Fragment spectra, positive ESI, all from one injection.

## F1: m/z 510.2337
57.0343 = 54 = C3H5O+
71.0498 = 545 = C4H7O+
85.0289 = 901 = C4H5O2+
111.0443 = 57 = C6H7O2+
129.0547 = 551 = C6H9O3+
131.0492 = 341 = C9H7O+
137.0596 = 209 = C8H9O2+
147.0650 = 162 = C6H11O4+
161.0598 = 67 = C10H9O2+
163.0752 = 999 = C10H11O2+
164.0914 = 117 = C6H14NO4+
175.0754 = 93 = C11H11O2+
193.0859 = 289 = C11H13O3+
217.0852 = 106 = C13H13O3+
235.0961 = 47 = C13H15O4+
285.1125 = 78 = C17H17O4+
297.1115 = 102
315.1216 = 70
317.1376 = 146 = C18H21O5+
323.1282 = 71
341.1386 = 55
439.1734 = 42
Annotation?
Ion C25H36NO10+, likely [M+NH4]+ of C25H32O10; structure open. (p = 0.99). Retention time: 5.3 min.
Ranked candidates for C25H32O10 [M+NH4]+: Massonianoside B, COc1cc(C2Oc3c(O)cc(CCCO)cc3C2CO)ccc1OC1OC(C)C(O)C(O)C1O: 16%; COc1cc(C2Oc3cc(CCCO)ccc3OC2COC2OC(C)C(O)C(O)C2O)ccc1O: 5%; not listed: 79%

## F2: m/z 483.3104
119.0856 = 336 = C9H11+
121.1012 = 225 = C9H13+
145.1011 = 238 = C11H13+
159.1165 = 201 = C12H15+
161.1324 = 190 = C12H17+
173.1322 = 410 = C13H17+
175.1478 = 227 = C13H19+
185.1322 = 249 = C14H17+
187.1479 = 627 = C14H19+
199.1480 = 325 = C15H19+
201.1635 = 418 = C15H21+
203.1429 = 284 = C14H19O+
215.1430 = 196 = C15H19O+
219.1378 = 243 = C14H19O2+
233.1536 = 251 = C15H21O2+
245.1535 = 262 = C16H21O2+
401.2838 = 219 = C29H37O+ (CH6O4 lost)
419.2939 = 481 = C29H39O2+ (CH2O2 + H2O lost)
437.3044 = 420 = C29H41O3+ (CH2O2 lost)
447.2893 = 322 = C30H39O3+ (2 H2O lost)
465.2990 = 358 = C30H41O4+ (H2O lost)
483.3102 = 999 = C30H43O5+ (precursor)
Annotation?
Composition C30H43O5+; not identified further. (p = 0.99). Retention time: 5.0 min.

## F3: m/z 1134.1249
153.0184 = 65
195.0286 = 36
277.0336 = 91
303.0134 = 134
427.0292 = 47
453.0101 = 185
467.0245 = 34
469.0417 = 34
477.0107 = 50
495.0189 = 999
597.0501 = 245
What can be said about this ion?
Not annotated. Retention time: 3.5 min.

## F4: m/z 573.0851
105.9426 = 11
185.0425 = 28 = C6H10NaO5+
188.7740 = 10
197.2090 = 10
227.0525 = 149 = C8H12NaO6+
227.0759 = 14
271.0421 = 326 = C9H12NaO8+
324.0235 = 72 = C15H9NaO7+•
325.0316 = 202 = C15H10NaO7+
409.9393 = 10
487.0836 = 72 = C21H20NaO12+ (C3H2O3 lost)
511.0856 = 20
529.0957 = 146 = C23H22NaO13+ (CO2 lost)
573.0848 = 999 = C24H22NaO15+ (precursor)
Which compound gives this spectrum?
[M+Na]+ of C24H22O15. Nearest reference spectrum Quercetin 3-O-malonylglucoside, O=C(O)CC(=O)OCC1OC(Oc2c(-c3ccc(O)c(O)c3)oc3cc(O)cc(O)c3c2=O)C(O)C(O)C1O; the fit is partial, so an isomer is as likely. (Flavonoids). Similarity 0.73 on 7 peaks. Retention time: 4.7 min.

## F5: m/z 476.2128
57.0344 = 107 = C3H5O+
61.0293 = 93 = C2H5O2+
67.9940 = 45
69.0344 = 128 = C4H5O+
73.0290 = 782 = C3H5O2+
85.0289 = 711 = C4H5O2+
87.0446 = 51 = C4H7O2+
91.0396 = 59 = C3H7O3+
97.0288 = 636 = C5H5O2+
112.9976 = 66
115.0392 = 426 = C5H7O3+
127.0391 = 408 = C6H7O3+
133.0495 = 710 = C5H9O4+
137.0597 = 119 = C8H9O2+
145.0495 = 626 = C6H9O4+
150.0767 = 107 = C5H12NO4+
163.0604 = 92 = C6H11O5+
165.0909 = 999 = C10H13O2+
223.0604 = 54 = C11H11O5+
241.0707 = 74 = C11H13O6+
259.0825 = 69
448.3608 = 59
Best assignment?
Ion C21H34NO11+, likely [M+NH4]+ of C21H30O11; structure open. Class: Organooxygen compounds. (p = 0.99). Retention time: 4.7 min.
Ranked candidates for C21H30O11 [M+NH4]+: Gein, C=CCc1ccc(OC2OC(COC3OCC(O)C(O)C3O)C(O)C(O)C2O)c(OC)c1: 44%; not listed: 56%

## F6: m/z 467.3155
107.0859 = 136 = C8H11+
119.0858 = 166 = C9H11+
145.1012 = 160 = C11H13+
147.1171 = 147 = C11H15+
159.1168 = 140 = C12H15+
161.1323 = 133 = C12H17+
173.1326 = 162 = C13H17+
175.1481 = 185 = C13H19+
185.1326 = 169 = C14H17+
187.1483 = 282 = C14H19+
199.1476 = 194 = C15H19+
201.1637 = 429 = C15H21+
203.1430 = 327 = C14H19O+
203.1789 = 139 = C15H23+
215.1432 = 181 = C15H19O+
217.1586 = 173 = C15H21O+
247.1692 = 191 = C16H23O2+
393.2802 = 139
403.2995 = 327 = C29H39O+ (CH2O2 + H2O lost)
421.3100 = 439 = C29H41O2+ (CH2O2 lost)
449.3047 = 462 = C30H41O3+ (H2O lost)
467.3153 = 999 = C30H43O4+ (precursor)
What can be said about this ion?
Composition C30H43O4+; not identified further. May be an in-source fragment. (p = 0.99). Retention time: 4.9 min.

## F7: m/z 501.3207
119.0857 = 428 = C9H11+
145.1010 = 379 = C11H13+
147.1165 = 392 = C11H15+
159.1165 = 382 = C12H15+
173.1325 = 674 = C13H17+
175.1480 = 424 = C13H19+
187.1478 = 999 = C14H19+
189.1273 = 555 = C13H17O+
189.1634 = 403 = C14H21+
199.1478 = 439 = C15H19+
201.1638 = 882 = C15H21+
203.1791 = 461 = C15H23+
205.1222 = 659 = C13H17O2+
219.1381 = 385 = C14H19O2+
407.2941 = 965 = C28H39O2+ (C2H6O4 lost)
419.2942 = 726 = C29H39O2+ (CH6O4 lost)
437.3046 = 388 = C29H41O3+ (CH2O2 + H2O lost)
455.3167 = 510 = C29H43O4+ (CH2O2 lost)
465.2976 = 409
471.3091 = 772
483.3110 = 700 = C30H43O5+ (H2O lost)
501.3209 = 502 = C30H45O6+ (precursor)
Which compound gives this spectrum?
Composition C30H45O6+; not identified further. Class: Prenol lipids. (p = 1.00). Retention time: 5.1 min.

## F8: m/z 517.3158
119.0858 = 287 = C9H11+
147.1169 = 374 = C11H15+
173.1325 = 398 = C13H17+
175.1479 = 203 = C13H19+
185.1324 = 340 = C14H17+
187.1480 = 999 = C14H19+
189.1268 = 424 = C13H17O+
189.1638 = 253 = C14H21+
199.1482 = 270 = C15H19+
201.1635 = 839 = C15H21+
249.1482 = 289 = C15H21O3+
405.2794 = 283 = C28H37O2+
417.2777 = 308 = C29H37O2+
423.2892 = 322 = C28H39O3+ (C2H6O4 lost)
435.2902 = 684 = C29H39O3+ (CH6O4 lost)
451.2849 = 265 = C29H39O4+ (CH6O3 lost)
453.2989 = 505 = C29H41O4+ (CH2O2 + H2O lost)
455.3146 = 248 = C29H43O4+ (CH2O3 lost)
469.2943 = 309 = C29H41O5+ (CH4O2 lost)
471.3114 = 261 = C29H43O5+ (CH2O2 lost)
499.3055 = 278 = C30H43O6+ (H2O lost)
517.3162 = 264 = C30H45O7+ (precursor)
Which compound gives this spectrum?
Composition C30H45O7+; not identified further. (p = 1.00). Retention time: 5.0 min.

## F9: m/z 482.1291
123.0442 = 559 = C7H7O2+
165.0547 = 34
221.0441 = 38
223.0243 = 30
233.0441 = 78 = C12H9O5+
249.0396 = 60 = C12H9O6+
261.0405 = 130 = C13H9O6+
267.0497 = 143 = C12H11O7+
277.0344 = 111 = C13H9O7+
279.0493 = 61 = C13H11O7+
295.0448 = 259 = C13H11O8+
297.0605 = 317 = C13H13O8+
313.0553 = 999 = C13H13O9+
325.0540 = 57
411.0719 = 39
429.0816 = 77 = C21H17O10+ (2 H2O + NH3 lost)
447.0933 = 158 = C21H19O11+ (H2O + NH3 lost)
465.0946 = 35
Best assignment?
Ion C21H24NO12+, likely [M+NH4]+ of C21H20O12; structure open. Class: Flavonoids. (p = 0.99). Retention time: 3.1 min.

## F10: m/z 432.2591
60.9678 = 59
95.0863 = 94 = C7H11+
95.9685 = 57
107.0861 = 61 = C8H11+
123.0806 = 86 = C8H11O+
135.1172 = 166 = C10H15+
137.0955 = 84 = C9H13O+
149.0960 = 173 = C10H13O+
150.9307 = 68
161.1324 = 112 = C12H17+
163.1117 = 72 = C11H15O+
189.1282 = 146 = C13H17O+
204.2129 = 64
207.1381 = 999 = C13H19O2+
225.1480 = 96 = C13H21O3+
244.2379 = 68
289.0535 = 75
337.2766 = 92
What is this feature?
Ion C21H38NO8+, likely [M+NH4]+ of C21H34O8; structure open. (p = 0.91). Retention time: 3.9 min.

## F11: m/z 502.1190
97.0290 = 68 = C5H5O2+
109.0286 = 35 = C6H5O2+
127.0392 = 57 = C6H7O3+
153.0182 = 999 = C7H5O4+
171.0288 = 223 = C7H7O5+
297.0604 = 281 = C13H13O8+
315.0710 = 171 = C13H15O9+
What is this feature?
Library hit: [3,4,5-trihydroxy-6-(3,4,5-trihydroxybenzoyl)oxyoxan-2-yl]methyl 3,4,5-trihydroxybenzoate; C20H20O14; [M+NH4]+; O=C(OCC1OC(OC(=O)c2cc(O)c(O)c(O)c2)C(O)C(O)C1O)c1cc(O)c(O)c(O)c1. Isomers are not excluded. Compound class: Phenylpropanoids and polyketides > Tannins. Retention time: 3.4 min.

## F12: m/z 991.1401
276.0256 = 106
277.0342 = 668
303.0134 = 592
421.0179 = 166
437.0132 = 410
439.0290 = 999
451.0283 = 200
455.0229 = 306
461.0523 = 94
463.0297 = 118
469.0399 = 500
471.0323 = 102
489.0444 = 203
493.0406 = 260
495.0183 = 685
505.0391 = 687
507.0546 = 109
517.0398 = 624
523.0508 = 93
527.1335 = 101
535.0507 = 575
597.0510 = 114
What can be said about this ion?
Unassigned. Retention time: 4.5 min.

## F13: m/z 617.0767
127.0391 = 51 = C6H7O3+
153.0182 = 999 = C7H5O4+
277.0343 = 296 = C13H9O7+
303.0139 = 167
What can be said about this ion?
Composition C27H21O17+; not identified further. Class: Tannins. (p = 0.99). Retention time: 4.0 min.

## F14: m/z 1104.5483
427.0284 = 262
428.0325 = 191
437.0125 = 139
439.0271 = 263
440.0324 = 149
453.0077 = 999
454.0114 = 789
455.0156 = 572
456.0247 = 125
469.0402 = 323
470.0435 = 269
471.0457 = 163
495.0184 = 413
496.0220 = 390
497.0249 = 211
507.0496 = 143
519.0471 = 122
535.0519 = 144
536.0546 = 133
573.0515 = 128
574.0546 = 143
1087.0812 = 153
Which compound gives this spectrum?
Unknown. Retention time: 4.1 min.

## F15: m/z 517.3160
119.0857 = 328 = C9H11+
145.1011 = 358 = C11H13+
159.1167 = 286 = C12H15+
163.1481 = 180 = C12H19+
173.1325 = 735 = C13H17+
175.1479 = 630 = C13H19+
183.1168 = 363 = C14H15+
185.1325 = 501 = C14H17+
187.1480 = 999 = C14H19+
189.1270 = 253 = C13H17O+
189.1635 = 274 = C14H21+
191.1430 = 624 = C13H19O+
199.1481 = 515 = C15H19+
201.1636 = 627 = C15H21+
203.1430 = 183 = C14H19O+
217.1587 = 212 = C15H21O+
245.1539 = 219 = C16H21O2+
391.2971 = 196
435.2903 = 416 = C29H39O3+ (CH6O4 lost)
437.3065 = 242 = C29H41O3+ (CH4O4 lost)
453.3010 = 367 = C29H41O4+ (CH2O2 + H2O lost)
455.3157 = 564 = C29H43O4+ (CH2O3 lost)
Which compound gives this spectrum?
Composition C30H45O7+; not identified further. (p = 1.00). Retention time: 4.6 min.

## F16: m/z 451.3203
95.0858 = 164 = C7H11+
107.0859 = 204 = C8H11+
109.1014 = 153 = C8H13+
119.0855 = 242 = C9H11+
121.1014 = 163 = C9H13+
145.1011 = 167 = C11H13+
147.1167 = 147 = C11H15+
159.1168 = 161 = C12H15+
161.1328 = 159 = C12H17+
173.1321 = 280 = C13H17+
175.1481 = 247 = C13H19+
185.1323 = 141 = C14H17+
187.1478 = 646 = C14H19+
189.1638 = 230 = C14H21+
199.1479 = 320 = C15H19+
201.1637 = 527 = C15H21+
205.1584 = 258 = C14H21O+
213.1635 = 190 = C16H21+
215.1795 = 161 = C16H23+
405.3149 = 719 = C29H41O+ (CH2O2 lost)
433.3100 = 253 = C30H41O2+ (H2O lost)
451.3203 = 999 = C30H43O3+ (precursor)
Annotation?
Composition C30H43O3+; not identified further. Class: Prenol lipids. (p = 1.00). Retention time: 5.1 min.

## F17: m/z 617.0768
127.0393 = 56 = C6H7O3+
153.0182 = 999 = C7H5O4+
207.9885 = 31
277.0339 = 334 = C13H9O7+
289.3390 = 34
303.0140 = 142
Annotation?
Composition C27H21O17+; not identified further. Class: Tannins. (p = 0.99). Retention time: 3.7 min.

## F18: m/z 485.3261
107.0858 = 119 = C8H11+
119.0857 = 179 = C9H11+
121.1015 = 158 = C9H13+
133.1013 = 147 = C10H13+
145.1012 = 142 = C11H13+
147.1167 = 122 = C11H15+
159.1169 = 124 = C12H15+
161.1328 = 234 = C12H17+
175.1485 = 131 = C13H19+
185.1323 = 224 = C14H17+
187.1478 = 274 = C14H19+
189.1637 = 156 = C14H21+
199.1479 = 233 = C15H19+
201.1639 = 243 = C15H21+
203.1437 = 266 = C14H19O+
217.1586 = 239 = C15H21O+
249.1490 = 232
403.2990 = 153 = C29H39O+ (CH6O4 lost)
421.3105 = 215 = C29H41O2+ (CH2O2 + H2O lost)
449.3072 = 120
467.3112 = 181
485.3258 = 999 = C30H45O5+ (precursor)
Identity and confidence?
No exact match. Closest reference: a known compound, C=C(C)C1CCC2(C(=O)O)CCC3(C)C(CCC4C5(C)CCC(=O)C(C)(C)C5C(O)CC43C)C12 ([M+H]+ 471.3469), shifted by +13.9793 (+O -H2). Likely C30H44O5, observed as [M+H]+. The scaffold is a hypothesis. Retention time: 4.9 min.

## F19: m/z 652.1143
127.0391 = 47 = C6H7O3+
153.0182 = 127 = C7H5O4+
277.0042 = 54
277.0341 = 999 = C13H9O7+
303.0131 = 192
337.3472 = 45
447.0578 = 38
Best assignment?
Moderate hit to Corilagin, O=C(OC1OC2COC(=O)c3cc(O)c(O)c(O)c3-c3c(cc(O)c(O)c3O)C(=O)OC(C2O)C1O)c1cc(O)c(O)c(O)c1; C27H22O18 as [M+NH4]+. The formula is firmer than the structure. Belongs to Phenylpropanoids and polyketides / Tannins. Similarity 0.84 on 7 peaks. Retention time: 2.0 min.

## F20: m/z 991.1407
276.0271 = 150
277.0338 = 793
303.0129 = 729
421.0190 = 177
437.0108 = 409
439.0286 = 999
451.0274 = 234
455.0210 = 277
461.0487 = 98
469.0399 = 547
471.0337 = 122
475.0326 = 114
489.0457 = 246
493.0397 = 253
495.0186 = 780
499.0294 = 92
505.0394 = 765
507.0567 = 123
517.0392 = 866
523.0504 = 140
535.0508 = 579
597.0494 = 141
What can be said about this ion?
No annotation. Retention time: 4.3 min.

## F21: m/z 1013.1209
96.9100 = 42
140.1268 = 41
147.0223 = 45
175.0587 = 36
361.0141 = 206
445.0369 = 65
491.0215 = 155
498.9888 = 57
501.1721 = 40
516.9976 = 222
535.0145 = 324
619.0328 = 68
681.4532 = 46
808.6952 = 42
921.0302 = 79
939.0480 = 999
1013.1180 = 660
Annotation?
Unassigned. Retention time: 4.5 min.

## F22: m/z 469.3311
83.0497 = 461
95.0860 = 228 = C7H11+
107.0858 = 198 = C8H11+
119.0856 = 241 = C9H11+
147.1168 = 463 = C11H15+
149.1324 = 238 = C11H17+
159.1167 = 255 = C12H15+
161.1325 = 235 = C12H17+
173.1326 = 269 = C13H17+
187.1480 = 477 = C14H19+
199.1481 = 260 = C15H19+
201.1637 = 999 = C15H21+
203.1430 = 284 = C14H19O+
205.1586 = 458 = C14H21O+
217.1586 = 209 = C15H21O+
219.1743 = 246 = C15H23O+
365.2842 = 195
405.3151 = 434 = C29H41O+ (CH2O2 + H2O lost)
411.2890 = 340
423.3247 = 354 = C29H43O2+ (CH2O2 lost)
451.3197 = 269 = C30H43O3+ (H2O lost)
469.3312 = 650 = C30H45O4+ (precursor)
Annotation?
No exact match. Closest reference: Asiatic Acid, CC1CCC2(C(=O)O)CCC3(C)C(=CCC4C5(C)CC(O)C(O)C(C)(CO)C5CCC43C)C2C1C ([M+H-H2O]+ 471.3469), shifted by -2.0157 (-H2). Ion formula C30H45O4+. The formula is firmer than the structure. Retention time: 5.5 min.

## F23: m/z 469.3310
95.0859 = 318 = C7H11+
107.0858 = 314 = C8H11+
119.0857 = 420 = C9H11+
121.1012 = 278 = C9H13+
133.1012 = 311 = C10H13+
145.1010 = 315 = C11H13+
147.1168 = 320 = C11H15+
159.1167 = 312 = C12H15+
173.1324 = 367 = C13H17+
175.1479 = 333 = C13H19+
185.1324 = 282 = C14H17+
187.1480 = 999 = C14H19+
189.1636 = 370 = C14H21+
199.1479 = 465 = C15H19+
201.1636 = 733 = C15H21+
205.1586 = 845 = C14H21O+
213.1637 = 317 = C16H21+
219.1742 = 385 = C15H23O+
405.3148 = 821 = C29H41O+ (CH2O2 + H2O lost)
423.3252 = 452
451.3205 = 291 = C30H43O3+ (H2O lost)
469.3310 = 414 = C30H45O4+ (precursor)
Which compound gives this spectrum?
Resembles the [M+H]+ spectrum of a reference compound (C=C(C)C1CCC2(C(=O)O)CCC3(C)C(CCC4C5(C)CCC(=O)C(C)(C)C5C(O)CC43C)C12, m/z 471.3469); the precursor differs by -H2. So [M+H]+ of C30H44O4. Most simply two fewer hydrogens (one more ring or double bond), position undetermined. The formula is firmer than the structure. Retention time: 5.1 min.

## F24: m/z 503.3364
119.0859 = 58 = C9H11+
161.1325 = 53 = C12H17+
173.1321 = 65 = C13H17+
175.1480 = 57 = C13H19+
185.1325 = 67 = C14H17+
187.1481 = 151 = C14H19+
189.1272 = 53 = C13H17O+
189.1640 = 62 = C14H21+
191.1428 = 58 = C13H19O+
199.1483 = 52 = C15H19+
201.1636 = 226 = C15H21+
203.1430 = 93 = C14H19O+
203.1793 = 109 = C15H23+
219.1382 = 101 = C14H19O2+
221.1535 = 56 = C14H21O2+
247.1695 = 122 = C16H23O2+
403.2982 = 68
421.3098 = 112 = C29H41O2+ (CH6O4 lost)
449.3055 = 68 = C30H41O3+ (3 H2O lost)
455.3152 = 999 = C29H43O4+ (CH4O2 lost)
467.3157 = 73 = C30H43O4+ (2 H2O lost)
503.3363 = 149 = C30H47O6+ (precursor)
Which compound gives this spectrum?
Composition C30H47O6+; not identified further. (p = 1.00). Retention time: 4.9 min.

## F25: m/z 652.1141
153.0184 = 164 = C7H5O4+
277.0341 = 999 = C13H9O7+
303.0132 = 108
337.3163 = 43
Annotation?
Ion C27H26NO18+, likely [M+NH4]+ of C27H22O18; structure open. Class: Tannins. (p = 0.98). Retention time: 2.7 min.
Ranked candidates for C27H22O18 [M+NH4]+: Strictinin, O=C(OC1OC2COC(=O)c3cc(O)c(O)c(O)c3-c3c(cc(O)c(O)c3O)C(=O)OC2C(O)C1O)c1cc(O)c(O)c(O)c1: 10%; sanguiin h4, O=C(OC1OC(CO)C(O)C2OC(=O)c3cc(O)c(O)c(O)c3-c3c(cc(O)c(O)c3O)C(=O)OC12)c1cc(O)c(O)c(O)c1: 5%; O=C(OC1C(O)OC2COC(=O)c3cc(O)c(O)c(O)c3-c3c(cc(O)c(O)c3O)C(=O)OC2C1O)c1cc(O)c(O)c(O)c1: 4%; Hippomannin A, O=CC(OC(=O)c1cc(O)c(O)c(O)c1)C(O)C1OC(=O)c2cc(O)c(O)c(O)c2-c2c(cc(O)c(O)c2O)C(=O)OCC1O: 4%; not listed: 77%

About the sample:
Organism: Quercus suber
MS platform: Orbitrap Fusion
Study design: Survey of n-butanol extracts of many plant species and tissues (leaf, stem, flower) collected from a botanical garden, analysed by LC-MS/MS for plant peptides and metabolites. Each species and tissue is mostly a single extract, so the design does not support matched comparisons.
Setting: botanical garden, adult live plants
Material: leaf
Project: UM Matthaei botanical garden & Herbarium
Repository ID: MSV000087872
